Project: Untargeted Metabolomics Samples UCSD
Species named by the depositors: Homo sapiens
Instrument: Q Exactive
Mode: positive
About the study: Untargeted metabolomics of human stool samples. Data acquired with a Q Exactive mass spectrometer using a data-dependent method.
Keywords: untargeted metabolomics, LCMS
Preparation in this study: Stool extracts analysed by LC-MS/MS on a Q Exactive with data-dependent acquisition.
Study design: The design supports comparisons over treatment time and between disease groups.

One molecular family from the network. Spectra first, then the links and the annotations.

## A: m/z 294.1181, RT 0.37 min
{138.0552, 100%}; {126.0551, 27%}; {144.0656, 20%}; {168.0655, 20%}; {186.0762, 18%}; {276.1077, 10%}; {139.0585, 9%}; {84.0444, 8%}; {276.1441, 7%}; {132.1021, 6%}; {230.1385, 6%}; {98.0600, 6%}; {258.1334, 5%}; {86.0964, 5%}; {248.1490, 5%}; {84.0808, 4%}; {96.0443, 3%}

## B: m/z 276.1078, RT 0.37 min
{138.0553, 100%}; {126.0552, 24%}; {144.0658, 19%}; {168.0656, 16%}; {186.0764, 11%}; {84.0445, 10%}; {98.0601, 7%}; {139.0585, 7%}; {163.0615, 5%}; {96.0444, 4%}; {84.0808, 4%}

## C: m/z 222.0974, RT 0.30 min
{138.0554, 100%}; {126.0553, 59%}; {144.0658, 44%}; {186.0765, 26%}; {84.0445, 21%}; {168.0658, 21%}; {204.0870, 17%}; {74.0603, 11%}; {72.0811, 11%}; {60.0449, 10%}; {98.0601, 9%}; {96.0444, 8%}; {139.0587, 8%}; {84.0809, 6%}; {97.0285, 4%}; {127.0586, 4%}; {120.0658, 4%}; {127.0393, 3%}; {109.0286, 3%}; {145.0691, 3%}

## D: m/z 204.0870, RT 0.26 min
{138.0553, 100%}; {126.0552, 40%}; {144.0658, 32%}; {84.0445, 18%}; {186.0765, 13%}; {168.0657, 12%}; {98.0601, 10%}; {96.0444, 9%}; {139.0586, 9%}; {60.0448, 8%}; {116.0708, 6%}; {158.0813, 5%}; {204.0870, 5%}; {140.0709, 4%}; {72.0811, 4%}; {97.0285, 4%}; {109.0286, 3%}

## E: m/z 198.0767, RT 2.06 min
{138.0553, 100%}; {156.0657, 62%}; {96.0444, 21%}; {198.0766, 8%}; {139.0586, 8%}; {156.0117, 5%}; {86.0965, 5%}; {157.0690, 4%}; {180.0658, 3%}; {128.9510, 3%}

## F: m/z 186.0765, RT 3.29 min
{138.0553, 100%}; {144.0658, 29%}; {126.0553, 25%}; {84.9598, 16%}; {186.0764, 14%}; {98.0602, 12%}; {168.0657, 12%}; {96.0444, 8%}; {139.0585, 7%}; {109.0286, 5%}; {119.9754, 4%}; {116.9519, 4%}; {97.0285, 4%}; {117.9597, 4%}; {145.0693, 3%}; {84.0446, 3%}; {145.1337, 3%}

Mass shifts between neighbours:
C vs D: delta m/z 18.0104, +H2O
A vs C: delta m/z 72.0208, +C3H4O2
B vs C: delta m/z 54.0104, +C3H2O
C vs F: delta m/z 36.0208, +H4O2
E vs F: delta m/z 12.0002, +C

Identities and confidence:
C: Putatively N-acetylglucosamine (C8H15NO6, [M+H]+): CC(=O)NC1C(O)OC(CO)C(O)C1O The spectrum does not separate it from N-Acetyl-D-Mannosamine (CC(O)=NC(C=O)C(O)C(O)C(O)CO).
D: Ion formula C8H14NO5+; adduct and structure open.
A: C11H19NO8, seen as [M+H]+. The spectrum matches N-Acetylmuramic Acid, CC(=O)NC1C(O)OC(CO)C(O)C1OC(C)C(=O)O (MSI level 2).
B: Ion formula C11H18NO7+; adduct and structure open.
F: Peaks explained: 168.0657 C8H10NO3+, 144.0658 C6H10NO3+, 138.0553 C7H8NO2+, 126.0553 C6H8NO2+, 98.0602 C5H8NO+, 96.0444 C5H6NO+. Ion formula C8H12NO4+; adduct and structure open.
E: Likely formula C9H11NO4 ([M+H]+, ion C9H12NO4+).
